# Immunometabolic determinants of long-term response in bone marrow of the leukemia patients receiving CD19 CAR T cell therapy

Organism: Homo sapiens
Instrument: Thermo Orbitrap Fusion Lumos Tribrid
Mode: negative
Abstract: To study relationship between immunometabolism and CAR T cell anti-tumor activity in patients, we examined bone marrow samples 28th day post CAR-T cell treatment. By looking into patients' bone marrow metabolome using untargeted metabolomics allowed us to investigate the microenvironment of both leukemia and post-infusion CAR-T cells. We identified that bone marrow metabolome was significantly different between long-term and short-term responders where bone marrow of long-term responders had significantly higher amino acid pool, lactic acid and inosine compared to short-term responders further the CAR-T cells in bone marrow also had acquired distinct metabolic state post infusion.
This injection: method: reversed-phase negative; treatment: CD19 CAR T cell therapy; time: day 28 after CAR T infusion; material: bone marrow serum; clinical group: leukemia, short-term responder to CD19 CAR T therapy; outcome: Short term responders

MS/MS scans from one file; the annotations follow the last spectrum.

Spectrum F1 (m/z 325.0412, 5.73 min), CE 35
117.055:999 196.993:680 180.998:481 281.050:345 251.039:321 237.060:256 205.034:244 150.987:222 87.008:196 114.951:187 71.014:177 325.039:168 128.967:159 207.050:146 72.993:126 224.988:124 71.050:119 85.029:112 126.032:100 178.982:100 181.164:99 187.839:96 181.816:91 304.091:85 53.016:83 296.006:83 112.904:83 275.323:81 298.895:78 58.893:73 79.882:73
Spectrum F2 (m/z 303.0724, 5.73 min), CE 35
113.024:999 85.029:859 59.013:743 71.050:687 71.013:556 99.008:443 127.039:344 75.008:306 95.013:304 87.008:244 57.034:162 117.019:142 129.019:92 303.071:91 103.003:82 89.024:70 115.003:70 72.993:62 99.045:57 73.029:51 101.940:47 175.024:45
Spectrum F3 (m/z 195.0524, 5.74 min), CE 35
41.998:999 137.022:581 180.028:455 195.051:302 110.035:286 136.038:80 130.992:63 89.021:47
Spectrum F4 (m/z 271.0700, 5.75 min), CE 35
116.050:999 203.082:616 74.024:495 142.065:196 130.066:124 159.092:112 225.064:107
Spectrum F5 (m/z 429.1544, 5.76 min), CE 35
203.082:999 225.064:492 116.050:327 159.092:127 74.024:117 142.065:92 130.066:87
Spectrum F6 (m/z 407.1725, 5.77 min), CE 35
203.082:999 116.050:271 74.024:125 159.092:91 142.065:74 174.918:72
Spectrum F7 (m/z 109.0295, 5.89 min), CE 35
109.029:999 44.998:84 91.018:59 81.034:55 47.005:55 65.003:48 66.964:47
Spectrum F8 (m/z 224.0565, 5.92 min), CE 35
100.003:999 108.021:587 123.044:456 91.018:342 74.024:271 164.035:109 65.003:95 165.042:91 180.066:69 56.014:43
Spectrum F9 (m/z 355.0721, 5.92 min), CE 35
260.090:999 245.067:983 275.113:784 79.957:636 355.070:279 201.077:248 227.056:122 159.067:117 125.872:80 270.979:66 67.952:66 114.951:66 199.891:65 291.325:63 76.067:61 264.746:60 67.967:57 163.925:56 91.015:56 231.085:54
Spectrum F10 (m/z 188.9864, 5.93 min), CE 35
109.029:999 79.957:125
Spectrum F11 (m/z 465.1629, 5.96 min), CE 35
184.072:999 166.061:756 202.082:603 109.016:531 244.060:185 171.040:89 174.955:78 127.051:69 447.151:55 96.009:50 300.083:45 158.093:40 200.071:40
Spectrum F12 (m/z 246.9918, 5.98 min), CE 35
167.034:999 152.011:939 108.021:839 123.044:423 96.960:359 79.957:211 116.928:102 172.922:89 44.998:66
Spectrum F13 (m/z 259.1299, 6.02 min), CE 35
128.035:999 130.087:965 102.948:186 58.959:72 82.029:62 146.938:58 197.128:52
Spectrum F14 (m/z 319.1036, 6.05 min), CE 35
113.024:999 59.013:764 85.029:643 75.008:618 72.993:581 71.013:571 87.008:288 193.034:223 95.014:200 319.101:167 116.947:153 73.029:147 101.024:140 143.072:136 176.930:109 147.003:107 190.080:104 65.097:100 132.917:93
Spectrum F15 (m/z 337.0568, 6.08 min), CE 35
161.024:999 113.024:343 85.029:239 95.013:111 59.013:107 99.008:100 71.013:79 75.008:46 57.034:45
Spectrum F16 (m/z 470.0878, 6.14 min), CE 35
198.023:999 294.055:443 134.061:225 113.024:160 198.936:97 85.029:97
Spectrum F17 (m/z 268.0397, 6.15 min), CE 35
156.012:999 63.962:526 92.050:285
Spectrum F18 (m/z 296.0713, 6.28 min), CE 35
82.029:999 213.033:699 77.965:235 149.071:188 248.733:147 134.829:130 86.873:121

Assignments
F1 (325.0412): Formula C10H14O12 ([M-H]-), rings plus double bonds: 4. No structure assigned.
Peaks: m/z 71.014 C3H3O2- | m/z 71.050 C4H7O- | m/z 72.993 C2HO3- | m/z 85.029 C4H5O2- | m/z 87.008 C3H3O3- | m/z 117.055 C5H9O3- | m/z 126.032 C6H6O3-• | m/z 150.987 C3H3O7- | m/z 178.982 C4H3O8- | m/z 180.998 C4H5O8- | m/z 196.993 C4H5O9- | m/z 205.034 C7H9O7- | m/z 207.050 C7H11O7- | m/z 224.988 C5H5O10- | m/z 237.060 C8H13O8- (loss of C2O4) | m/z 251.039 C8H11O9- (loss of C2H2O3) | m/z 281.050 C9H13O10- (loss of CO2) | m/z 325.039 precursor
F2 (303.0724): Likely formula C12H16O9 ([M-H]-, ion C12H15O9-). Likely class: Organooxygen compounds.
Peaks: m/z 57.034 C3H5O- | m/z 59.013 C2H3O2- | m/z 71.013 C3H3O2- | m/z 71.050 C4H7O- | m/z 72.993 C2HO3- | m/z 73.029 C3H5O2- | m/z 75.008 C2H3O3- | m/z 85.029 C4H5O2- | m/z 87.008 C3H3O3- | m/z 89.024 C3H5O3- | m/z 95.013 C5H3O2- | m/z 99.008 C4H3O3- | m/z 99.045 C5H7O2- | m/z 103.003 C3H3O4- | m/z 113.024 C5H5O3- | m/z 115.003 C4H3O4- | m/z 117.019 C4H5O4- | m/z 127.039 C6H7O3- | m/z 129.019 C5H5O4- | m/z 175.024 C6H7O6- | m/z 303.071 precursor
Structure candidates for C12H16O9 [M-H]-, most likely first: CC1=C(OC2OC(C(=O)O)C(O)C(O)C2O)C(=O)C(C)O1 (in silico) 0.16 | none of these 0.84
F3 (195.0524): Likely formula C7H8N4O3 ([M-H]-, ion C7H7N4O3-). Likely class: Imidazopyrimidines. (p = 1.00).
Peaks: m/z 41.998 CNO- | m/z 110.035 C4H4N3O- (loss of C3H3NO2) | m/z 137.022 C5H3N3O2-• | m/z 180.028 C6H4N4O3-• | m/z 195.051 precursor
Structure candidates for C7H8N4O3 [M-H]-, most likely first: 1,7-dimethyluric acid, Cn1c(=O)[nH]c2[nH]c(=O)n(C)c2c1=O 0.19 | 1,3-dimethyluric acid, Cn1c(=O)c2[nH]c(=O)[nH]c2n(C)c1=O 0.08 | 6,8-dihydroxy-3,7-dimethylpurin-2-one, Cn1c(=O)[nH]c(=O)c2c1[nH]c(=O)n2C 0.05 | none of these 0.68
F4 (271.0700): Composition C12H12N2NaO4-; not identified further. Likely class: Indoles and derivatives. Another ion of the same compound would help confirm this.
Peaks: m/z 74.024 C2H4NO2- | m/z 116.050 C8H6N- | m/z 130.066 C9H8N- | m/z 142.065 C10H8N- | m/z 159.092 C10H11N2- | m/z 203.082 C11H11N2O2- (loss of CHNaO2) | m/z 225.064 C11H10N2NaO2- (loss of CH2O2)
F5 (429.1544): Composition C22H22N4NaO4-; not identified further. Another ion of the same compound would help confirm this.
Peaks: m/z 74.024 C2H4NO2- | m/z 116.050 C8H6N- | m/z 130.066 C9H8N- | m/z 142.065 C10H8N- | m/z 159.092 C10H11N2- | m/z 203.082 C11H11N2O2- | m/z 225.064 C11H10N2NaO2-
F6 (407.1725): Composition C22H23N4O4-; not identified further. Likely class: Carboxylic acids and derivatives.
Peaks: m/z 74.024 C2H4NO2- | m/z 116.050 C8H6N- | m/z 142.065 C10H8N- | m/z 159.092 C10H11N2- | m/z 203.082 C11H11N2O2-
F7 (109.0295): Composition C6H5O2-; not identified further.
Peaks: m/z 44.998 CHO2- (loss of C5H4) | m/z 65.003 C4HO- (loss of C2H4O) | m/z 81.034 C5H5O- (loss of CO) | m/z 109.029 precursor
F8 (224.0565): Composition C10H10NO5-; not identified further. Likely class: Carboxylic acids and derivatives. (p = 1.00).
Peaks: m/z 56.014 C2H2NO- | m/z 65.003 C4HO- | m/z 74.024 C2H4NO2- | m/z 100.003 C3H2NO3- | m/z 108.021 C6H4O2-• | m/z 123.044 C7H7O2- | m/z 164.035 C8H6NO3- (loss of C2H4O2) | m/z 180.066 C9H10NO3- (loss of CO2)
F9 (355.0721): Likely formula C13H16N4O6S ([M-H]-, ion C13H15N4O6S-). Likely class: Organic sulfuric acids and derivatives.
Peaks: m/z 159.067 C8H7N4- | m/z 201.077 C10H9N4O- | m/z 227.056 C11H7N4O2- | m/z 245.067 C11H9N4O3- | m/z 260.090 C12H12N4O3-• | m/z 275.113 C13H15N4O3- (loss of SO3) | m/z 355.070 precursor
F10 (188.9864): Likely formula C6H6O5S ([M-H]-, ion C6H5O5S-). (p = 1.00).
Peaks: m/z 109.029 C6H5O2- (loss of SO3)
Structure candidates for C6H6O5S [M-H]-, most likely first: Pyrocatechol sulfate, O=S(=O)(O)Oc1ccccc1O 0.23 | Quinol sulfate, O=S(=O)(O)Oc1ccc(O)cc1 0.05 | none of these 0.72
F11 (465.1629): Likely formula C20H26N4O9 ([M-H]-, ion C20H25N4O9-). Likely class: Polypeptides.
Peaks: m/z 96.009 C4H2NO2- | m/z 109.016 C5H3NO2-• | m/z 127.051 C5H7N2O2- | m/z 158.093 C6H12N3O2- | m/z 166.061 C7H8N3O2- | m/z 171.040 C6H7N2O4- | m/z 184.072 C7H10N3O3- | m/z 200.071 C12H10NO2- | m/z 202.082 C7H12N3O4- | m/z 244.060 C13H10NO4- | m/z 300.083 C11H14N3O7-
Structure candidates for C20H26N4O9 [M-H]-, most likely first: NC(CCC(=O)O)C(=O)NCC(=O)NC(CC(=O)O)C(=O)NC(Cc1ccccc1)C(=O)O (in silico) 0.17 | none of these 0.83
F12 (246.9918): Likely formula C8H8O7S ([M-H]-, ion C8H7O7S-). Likely class: Benzene and substituted derivatives. (p = 0.98).
Peaks: m/z 44.998 CHO2- | m/z 96.960 HO4S- | m/z 108.021 C6H4O2-• | m/z 123.044 C7H7O2- | m/z 152.011 C7H4O4-• | m/z 167.034 C8H7O4- (loss of SO3)
Structure candidates for C8H8O7S [M-H]-, most likely first: vanillic acid sulfateacid lactone, COc1cc(C(=O)O)ccc1OS(=O)(=O)O 0.19 | 4-methoxy-3-(sulfooxy)benzoic acid, COc1ccc(C(=O)O)cc1OS(=O)(=O)O 0.16 | none of these 0.65
F13 (259.1299): Neutral formula C11H20N2O5 ([M-H]-); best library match gamma-Glutamylleucine, SMILES CC(C)CC(NC(=O)CCC(N)C(=O)O)C(=O)O. Stereochemistry is not determined. Belongs to Carboxylic acids and derivatives.
Peaks: m/z 82.029 C4H4NO- | m/z 128.035 C5H6NO3- | m/z 130.087 C6H12NO2- | m/z 197.128 C10H17N2O2- (loss of CH2O3)
F14 (319.1036): Likely formula C13H20O9 ([M-H]-, ion C13H19O9-).
Peaks: m/z 59.013 C2H3O2- | m/z 71.013 C3H3O2- | m/z 72.993 C2HO3- | m/z 73.029 C3H5O2- | m/z 75.008 C2H3O3- | m/z 85.029 C4H5O2- | m/z 87.008 C3H3O3- | m/z 95.014 C5H3O2- | m/z 101.024 C4H5O3- | m/z 113.024 C5H5O3- | m/z 143.072 C7H11O3- | m/z 193.034 C6H9O7- | m/z 319.101 precursor
F15 (337.0568): Level 4: C15H14O9 | [M-H]-.
Peaks: m/z 57.034 C3H5O- | m/z 59.013 C2H3O2- | m/z 71.013 C3H3O2- | m/z 75.008 C2H3O3- | m/z 85.029 C4H5O2- | m/z 95.013 C5H3O2- | m/z 99.008 C4H3O3- | m/z 113.024 C5H5O3- | m/z 161.024 C9H5O3-
F16 (470.0878): Likely formula C18H21N3O10S ([M-H]-, ion C18H20N3O10S-). Likely class: Organooxygen compounds.
Peaks: m/z 85.029 C4H5O2- | m/z 113.024 C5H5O3- | m/z 134.061 C8H8NO- | m/z 198.023 C8H8NO3S-
Structure candidates for C18H21N3O10S [M-H]-, most likely first: CC(=O)Nc1ccc(S(=O)(=O)N(c2cc(C)on2)C2OC(C(=O)O)C(O)C(O)C2O)cc1 (in silico) 0.12 | none of these 0.88
F17 (268.0397): Likely formula C10H11N3O4S ([M-H]-, ion C10H10N3O4S-). Likely class: Benzene and substituted derivatives. (p = 0.99).
Peaks: m/z 92.050 C6H6N- | m/z 156.012 C6H6NO2S-
Structure candidates for C10H11N3O4S [M-H]-, most likely first: 5-Hydroxysulfamethoxazole, Nc1ccc(S(=O)(=O)Nc2cc(CO)on2)cc1 0.12 | none of these 0.88
F18 (296.0713): Composition C12H14N3O4S-; not identified further. Likely class: Benzene and substituted derivatives.
Peaks: m/z 82.029 C4H4NO- | m/z 149.071 C8H9N2O- | m/z 213.033 C8H9N2O3S- (loss of C4H5NO)
